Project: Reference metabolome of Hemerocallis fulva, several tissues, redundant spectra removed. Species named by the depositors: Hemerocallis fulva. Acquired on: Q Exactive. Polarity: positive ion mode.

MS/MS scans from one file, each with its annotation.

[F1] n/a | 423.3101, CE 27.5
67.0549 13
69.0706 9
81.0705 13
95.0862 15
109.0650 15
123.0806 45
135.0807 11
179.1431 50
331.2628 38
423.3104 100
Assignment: Likely formula C25H42O5 ([M+H]+, ion C25H43O5+).
Ranked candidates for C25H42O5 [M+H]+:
  CCCCCc1oc(C=CCCCCCCCCC(=O)OCC(O)CO)c(C)c1C (in silico) (0.16)
  something else (0.84)
Peaks:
  67.0549: C5H7+
  69.0706: C5H9+
  81.0705: C6H9+
  95.0862: C7H11+
  109.0650: C7H9O+
  123.0806: C8H11O+
  135.0807: C9H11O+
  179.1431: C12H19O+
  331.2628: C22H35O2+ (C3H8O3 lost)
  423.3104: C25H43O5+ precursor

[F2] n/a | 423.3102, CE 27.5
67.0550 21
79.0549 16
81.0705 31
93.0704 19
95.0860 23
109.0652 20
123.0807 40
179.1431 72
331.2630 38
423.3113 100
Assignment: Likely formula C25H42O5 ([M+H]+, ion C25H43O5+).
Ranked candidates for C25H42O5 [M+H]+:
  CCCCCc1oc(C=CCCCCCCCCC(=O)OCC(O)CO)c(C)c1C (in silico) (0.16)
  something else (0.84)
Peaks:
  67.0550: C5H7+
  79.0549: C6H7+
  81.0705: C6H9+
  93.0704: C7H9+
  95.0860: C7H11+
  109.0652: C7H9O+
  123.0807: C8H11O+
  179.1431: C12H19O+
  331.2630: C22H35O2+ (C3H8O3 lost)
  423.3113: C25H43O5+ precursor

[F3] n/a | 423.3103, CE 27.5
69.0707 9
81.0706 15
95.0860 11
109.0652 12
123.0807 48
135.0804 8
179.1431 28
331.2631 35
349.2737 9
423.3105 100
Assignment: Likely formula C25H42O5 ([M+H]+, ion C25H43O5+).
Ranked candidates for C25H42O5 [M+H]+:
  CCCCCc1oc(C=CCCCCCCCCC(=O)OCC(O)CO)c(C)c1C (in silico) (0.16)
  something else (0.84)
Peaks:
  69.0707: C5H9+
  81.0706: C6H9+
  95.0860: C7H11+
  109.0652: C7H9O+
  123.0807: C8H11O+
  135.0804: C9H11O+
  179.1431: C12H19O+
  331.2631: C22H35O2+ (C3H8O3 lost)
  349.2737: C22H37O3+ (C3H6O2 lost)
  423.3105: C25H43O5+ precursor

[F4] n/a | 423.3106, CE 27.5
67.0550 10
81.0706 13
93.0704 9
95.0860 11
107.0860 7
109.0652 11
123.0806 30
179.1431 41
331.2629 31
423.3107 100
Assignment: Likely formula C25H42O5 ([M+H]+, ion C25H43O5+).
Ranked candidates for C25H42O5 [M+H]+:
  CCCCCc1oc(C=CCCCCCCCCC(=O)OCC(O)CO)c(C)c1C (in silico) (0.16)
  something else (0.84)
Peaks:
  67.0550: C5H7+
  81.0706: C6H9+
  93.0704: C7H9+
  95.0860: C7H11+
  107.0860: C8H11+
  109.0652: C7H9O+
  123.0806: C8H11O+
  179.1431: C12H19O+
  331.2629: C22H35O2+ (C3H8O3 lost)
  423.3107: C25H43O5+ precursor

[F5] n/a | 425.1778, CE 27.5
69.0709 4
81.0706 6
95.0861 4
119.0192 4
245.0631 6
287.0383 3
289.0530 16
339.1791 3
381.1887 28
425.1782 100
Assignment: Likely formula C19H30O9 ([M+Na]+, ion C19H30NaO9+).
Ranked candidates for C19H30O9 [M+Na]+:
  C=CC(C)(CCC=C(C)C)OC1OC(COC(=O)CC(=O)O)C(O)C(O)C1O (0.25)
  CC(C)=CCCC(C)=CCOC1OC(COC(=O)CC(=O)O)C(O)C(O)C1O (0.10)
  something else (0.65)
Peaks:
  69.0709: C5H9+
  81.0706: C6H9+
  95.0861: C7H11+
  245.0631: C8H14NaO7+
  287.0383: C9H12NaO9+
  289.0530: C9H14NaO9+
  381.1887: C18H30NaO7+ (CO2 lost)
  425.1782: C19H30NaO9+ precursor

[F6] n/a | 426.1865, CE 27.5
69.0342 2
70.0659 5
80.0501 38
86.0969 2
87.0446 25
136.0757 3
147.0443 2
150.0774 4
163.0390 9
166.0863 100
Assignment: Unknown.

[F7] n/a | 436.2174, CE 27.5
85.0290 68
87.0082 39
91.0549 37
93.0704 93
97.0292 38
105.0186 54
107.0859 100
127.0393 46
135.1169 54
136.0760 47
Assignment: The ion is C19H34NO10+.
Peaks:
  85.0290: C4H5O2+
  87.0082: C3H3O3+
  91.0549: C7H7+
  93.0704: C7H9+
  97.0292: C5H5O2+
  105.0186: C3H5O4+
  107.0859: C8H11+
  127.0393: C6H7O3+
  135.1169: C10H15+

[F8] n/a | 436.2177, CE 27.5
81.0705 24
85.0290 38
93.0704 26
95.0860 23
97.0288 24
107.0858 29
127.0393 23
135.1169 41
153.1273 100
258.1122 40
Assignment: Likely formula C19H30O10 ([M+NH4]+, ion C19H34NO10+).
Ranked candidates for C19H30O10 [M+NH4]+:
  CC(C)C1=C(OC2OC(COC(=O)CC(=O)O)C(O)C(O)C2O)CC(C)(O)CC1 (0.08)
  CC(C)C1=CC(OC2OC(COC(=O)CC(=O)O)C(O)C(O)C2O)C(C)(O)CC1 (0.07)
  something else (0.85)
Peaks:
  81.0705: C6H9+
  85.0290: C4H5O2+
  93.0704: C7H9+
  95.0860: C7H11+
  97.0288: C5H5O2+
  107.0858: C8H11+
  127.0393: C6H7O3+
  135.1169: C10H15+
  153.1273: C10H17O+

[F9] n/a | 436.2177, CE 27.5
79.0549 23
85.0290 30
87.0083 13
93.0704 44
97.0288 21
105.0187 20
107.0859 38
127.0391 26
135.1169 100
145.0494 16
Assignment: Likely formula C19H30O10 ([M+NH4]+, ion C19H34NO10+).
Peaks:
  79.0549: C6H7+
  85.0290: C4H5O2+
  87.0083: C3H3O3+
  93.0704: C7H9+
  97.0288: C5H5O2+
  105.0187: C3H5O4+
  107.0859: C8H11+
  127.0391: C6H7O3+
  135.1169: C10H15+
  145.0494: C6H9O4+

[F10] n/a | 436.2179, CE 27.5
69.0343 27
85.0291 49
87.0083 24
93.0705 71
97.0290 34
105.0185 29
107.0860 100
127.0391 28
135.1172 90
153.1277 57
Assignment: Likely formula C19H30O10 ([M+NH4]+, ion C19H34NO10+).
Ranked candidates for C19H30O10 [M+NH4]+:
  CC(C)C1=CC(OC2OC(COC(=O)CC(=O)O)C(O)C(O)C2O)C(C)(O)CC1 (0.11)
  CC(C)C1=C(OC2OC(COC(=O)CC(=O)O)C(O)C(O)C2O)CC(C)(O)CC1 (0.04)
  something else (0.85)
Peaks:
  69.0343: C4H5O+
  85.0291: C4H5O2+
  87.0083: C3H3O3+
  93.0705: C7H9+
  97.0290: C5H5O2+
  105.0185: C3H5O4+
  107.0860: C8H11+
  127.0391: C6H7O3+
  135.1172: C10H15+
  153.1277: C10H17O+

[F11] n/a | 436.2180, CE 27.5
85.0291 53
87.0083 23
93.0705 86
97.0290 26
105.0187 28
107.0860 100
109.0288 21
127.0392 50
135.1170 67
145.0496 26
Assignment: Likely formula C19H30O10 ([M+NH4]+, ion C19H34NO10+).
Ranked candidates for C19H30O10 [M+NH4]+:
  CC(C)C1=CC(OC2OC(COC(=O)CC(=O)O)C(O)C(O)C2O)C(C)(O)CC1 (0.11)
  CC(C)C1=C(OC2OC(COC(=O)CC(=O)O)C(O)C(O)C2O)CC(C)(O)CC1 (0.04)
  something else (0.85)
Peaks:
  85.0291: C4H5O2+
  87.0083: C3H3O3+
  93.0705: C7H9+
  97.0290: C5H5O2+
  105.0187: C3H5O4+
  107.0860: C8H11+
  109.0288: C6H5O2+
  127.0392: C6H7O3+
  135.1170: C10H15+
  145.0496: C6H9O4+

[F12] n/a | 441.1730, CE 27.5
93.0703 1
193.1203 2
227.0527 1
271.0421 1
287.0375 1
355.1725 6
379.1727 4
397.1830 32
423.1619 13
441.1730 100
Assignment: Likely formula C19H30O10 ([M+Na]+, ion C19H30NaO10+).
Ranked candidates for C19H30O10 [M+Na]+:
  CC(C)C1=CC(OC2OC(COC(=O)CC(=O)O)C(O)C(O)C2O)C(C)(O)CC1 (0.12)
  C=CC(C)(O)CCC=C(C)COC1OC(COC(=O)CC(=O)O)C(O)C(O)C1O (in silico) (0.08)
  something else (0.80)
Peaks:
  193.1203: C10H18NaO2+
  271.0421: C9H12NaO8+
  355.1725: C16H28NaO7+ (C3H2O3 lost)
  379.1727: C18H28NaO7+ (CH2O3 lost)
  397.1830: C18H30NaO8+ (CO2 lost)
  423.1619: C19H28NaO9+ (H2O lost)
  441.1730: C19H30NaO10+ precursor

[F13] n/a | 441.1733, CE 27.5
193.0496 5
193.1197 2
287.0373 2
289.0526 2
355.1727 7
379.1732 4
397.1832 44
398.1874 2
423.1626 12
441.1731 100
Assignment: Likely formula C19H30O10 ([M+Na]+, ion C19H30NaO10+).
Ranked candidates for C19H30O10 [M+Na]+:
  CC(C)C1=CC(OC2OC(COC(=O)CC(=O)O)C(O)C(O)C2O)C(C)(O)CC1 (0.12)
  C=CC(C)(O)CCC=C(C)COC1OC(COC(=O)CC(=O)O)C(O)C(O)C1O (in silico) (0.08)
  something else (0.80)
Peaks:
  193.0496: C10H9O4+
  193.1197: C10H18NaO2+
  287.0373: C9H12NaO9+
  289.0526: C9H14NaO9+
  355.1727: C16H28NaO7+ (C3H2O3 lost)
  379.1732: C18H28NaO7+ (CH2O3 lost)
  397.1832: C18H30NaO8+ (CO2 lost)
  423.1626: C19H28NaO9+ (H2O lost)
  441.1731: C19H30NaO10+ precursor

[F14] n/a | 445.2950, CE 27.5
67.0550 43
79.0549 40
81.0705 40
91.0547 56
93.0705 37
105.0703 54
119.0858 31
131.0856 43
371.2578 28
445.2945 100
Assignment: The ion is C27H41O5+.
Peaks:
  67.0550: C5H7+
  79.0549: C6H7+
  81.0705: C6H9+
  91.0547: C7H7+
  93.0705: C7H9+
  105.0703: C8H9+
  119.0858: C9H11+
  131.0856: C10H11+
  371.2578: C24H35O3+ (C3H6O2 lost)
  445.2945: C27H41O5+ precursor

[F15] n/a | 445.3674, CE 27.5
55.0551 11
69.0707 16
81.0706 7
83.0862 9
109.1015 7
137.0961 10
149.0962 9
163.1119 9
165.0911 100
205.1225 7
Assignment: The ion is C29H49O3+. Class: Prenol lipids.
Peaks:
  55.0551: C4H7+
  69.0707: C5H9+
  81.0706: C6H9+
  83.0862: C6H11+
  109.1015: C8H13+
  137.0961: C9H13O+
  149.0962: C10H13O+
  163.1119: C11H15O+
  165.0911: C10H13O2+
  205.1225: C13H17O2+

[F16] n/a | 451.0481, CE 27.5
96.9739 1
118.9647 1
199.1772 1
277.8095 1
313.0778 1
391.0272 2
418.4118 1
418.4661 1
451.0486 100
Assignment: No confident match or formula.

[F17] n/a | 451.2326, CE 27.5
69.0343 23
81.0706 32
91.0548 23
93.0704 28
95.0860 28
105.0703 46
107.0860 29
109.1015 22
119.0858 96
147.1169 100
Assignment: The ion is C24H35O8+. Class: Prenol lipids.
Peaks:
  69.0343: C4H5O+
  81.0706: C6H9+
  91.0548: C7H7+
  93.0704: C7H9+
  95.0860: C7H11+
  105.0703: C8H9+
  107.0860: C8H11+
  109.1015: C8H13+
  119.0858: C9H11+
  147.1169: C11H15+

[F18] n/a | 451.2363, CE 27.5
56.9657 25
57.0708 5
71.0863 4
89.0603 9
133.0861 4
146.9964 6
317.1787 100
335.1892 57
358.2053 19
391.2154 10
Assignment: Unassigned.

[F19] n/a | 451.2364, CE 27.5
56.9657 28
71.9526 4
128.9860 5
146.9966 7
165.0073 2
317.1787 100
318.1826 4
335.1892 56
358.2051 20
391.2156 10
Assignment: Unassigned.

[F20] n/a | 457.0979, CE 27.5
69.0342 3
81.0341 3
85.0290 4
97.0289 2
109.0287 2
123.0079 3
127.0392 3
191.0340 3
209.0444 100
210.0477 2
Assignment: The ion is C19H21O13+.
Peaks:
  85.0290: C4H5O2+
  209.0444: C10H9O5+

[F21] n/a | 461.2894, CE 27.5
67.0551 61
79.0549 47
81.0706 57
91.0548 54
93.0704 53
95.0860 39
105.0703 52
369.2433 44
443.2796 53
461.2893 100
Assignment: The ion is C27H41O6+.
Peaks:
  67.0551: C5H7+
  79.0549: C6H7+
  81.0706: C6H9+
  91.0548: C7H7+
  93.0704: C7H9+
  95.0860: C7H11+
  105.0703: C8H9+
  369.2433: C24H33O3+ (C3H8O3 lost)
  443.2796: C27H39O5+ (H2O lost)
  461.2893: C27H41O6+ precursor

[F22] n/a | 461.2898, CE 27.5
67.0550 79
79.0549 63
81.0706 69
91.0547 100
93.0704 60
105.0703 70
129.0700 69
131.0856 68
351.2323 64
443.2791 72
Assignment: The ion is C27H41O6+.
Peaks:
  67.0550: C5H7+
  79.0549: C6H7+
  81.0706: C6H9+
  91.0547: C7H7+
  93.0704: C7H9+
  105.0703: C8H9+
  129.0700: C10H9+
  131.0856: C10H11+
  351.2323: C24H31O2+
  443.2791: C27H39O5+ (H2O lost)

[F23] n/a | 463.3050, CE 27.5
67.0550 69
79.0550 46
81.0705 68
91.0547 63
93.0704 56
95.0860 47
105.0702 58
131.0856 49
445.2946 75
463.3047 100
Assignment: The ion is C27H43O6+.
Peaks:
  67.0550: C5H7+
  79.0550: C6H7+
  81.0705: C6H9+
  91.0547: C7H7+
  93.0704: C7H9+
  95.0860: C7H11+
  105.0702: C8H9+
  131.0856: C10H11+
  445.2946: C27H41O5+ (H2O lost)
  463.3047: C27H43O6+ precursor

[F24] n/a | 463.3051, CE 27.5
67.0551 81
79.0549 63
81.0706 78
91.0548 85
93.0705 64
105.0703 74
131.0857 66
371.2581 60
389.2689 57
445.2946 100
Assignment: The ion is C27H43O6+.
Peaks:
  67.0551: C5H7+
  79.0549: C6H7+
  81.0706: C6H9+
  91.0548: C7H7+
  93.0705: C7H9+
  105.0703: C8H9+
  131.0857: C10H11+
  371.2581: C24H35O3+ (C3H8O3 lost)
  389.2689: C24H37O4+ (C3H6O2 lost)
  445.2946: C27H41O5+ (H2O lost)

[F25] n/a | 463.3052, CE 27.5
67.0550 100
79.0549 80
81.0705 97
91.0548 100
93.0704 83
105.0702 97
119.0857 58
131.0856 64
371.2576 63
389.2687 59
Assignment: The ion is C27H43O6+.
Peaks:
  67.0550: C5H7+
  79.0549: C6H7+
  81.0705: C6H9+
  91.0548: C7H7+
  93.0704: C7H9+
  105.0702: C8H9+
  119.0857: C9H11+
  131.0856: C10H11+
  371.2576: C24H35O3+ (C3H8O3 lost)
  389.2687: C24H37O4+ (C3H6O2 lost)

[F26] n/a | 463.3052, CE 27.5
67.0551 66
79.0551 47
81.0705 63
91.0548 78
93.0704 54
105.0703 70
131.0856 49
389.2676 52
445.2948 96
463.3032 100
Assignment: The ion is C27H43O6+.
Peaks:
  67.0551: C5H7+
  79.0551: C6H7+
  81.0705: C6H9+
  91.0548: C7H7+
  93.0704: C7H9+
  105.0703: C8H9+
  131.0856: C10H11+
  445.2948: C27H41O5+ (H2O lost)
  463.3032: C27H43O6+ precursor

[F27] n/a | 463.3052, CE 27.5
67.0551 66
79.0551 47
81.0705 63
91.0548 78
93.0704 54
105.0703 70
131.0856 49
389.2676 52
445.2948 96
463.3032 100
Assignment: The ion is C27H43O6+.
Peaks:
  67.0551: C5H7+
  79.0551: C6H7+
  81.0705: C6H9+
  91.0548: C7H7+
  93.0704: C7H9+
  105.0703: C8H9+
  131.0856: C10H11+
  445.2948: C27H41O5+ (H2O lost)
  463.3032: C27H43O6+ precursor

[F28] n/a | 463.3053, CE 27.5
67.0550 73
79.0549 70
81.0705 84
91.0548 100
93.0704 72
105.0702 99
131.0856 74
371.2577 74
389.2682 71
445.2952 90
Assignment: The ion is C27H43O6+.
Peaks:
  67.0550: C5H7+
  79.0549: C6H7+
  81.0705: C6H9+
  91.0548: C7H7+
  93.0704: C7H9+
  105.0702: C8H9+
  131.0856: C10H11+
  371.2577: C24H35O3+ (C3H8O3 lost)
  389.2682: C24H37O4+ (C3H6O2 lost)
  445.2952: C27H41O5+ (H2O lost)

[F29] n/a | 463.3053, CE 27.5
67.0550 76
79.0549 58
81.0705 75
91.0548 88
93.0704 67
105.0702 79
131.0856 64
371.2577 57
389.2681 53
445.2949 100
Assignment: The ion is C27H43O6+.
Peaks:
  67.0550: C5H7+
  79.0549: C6H7+
  81.0705: C6H9+
  91.0548: C7H7+
  93.0704: C7H9+
  105.0702: C8H9+
  131.0856: C10H11+
  371.2577: C24H35O3+ (C3H8O3 lost)
  389.2681: C24H37O4+ (C3H6O2 lost)
  445.2949: C27H41O5+ (H2O lost)

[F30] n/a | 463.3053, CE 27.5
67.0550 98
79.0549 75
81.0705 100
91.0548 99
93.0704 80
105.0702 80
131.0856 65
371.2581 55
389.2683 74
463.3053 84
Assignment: The ion is C27H43O6+.
Peaks:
  67.0550: C5H7+
  79.0549: C6H7+
  81.0705: C6H9+
  91.0548: C7H7+
  93.0704: C7H9+
  105.0702: C8H9+
  131.0856: C10H11+
  371.2581: C24H35O3+ (C3H8O3 lost)
  389.2683: C24H37O4+ (C3H6O2 lost)
  463.3053: C27H43O6+ precursor
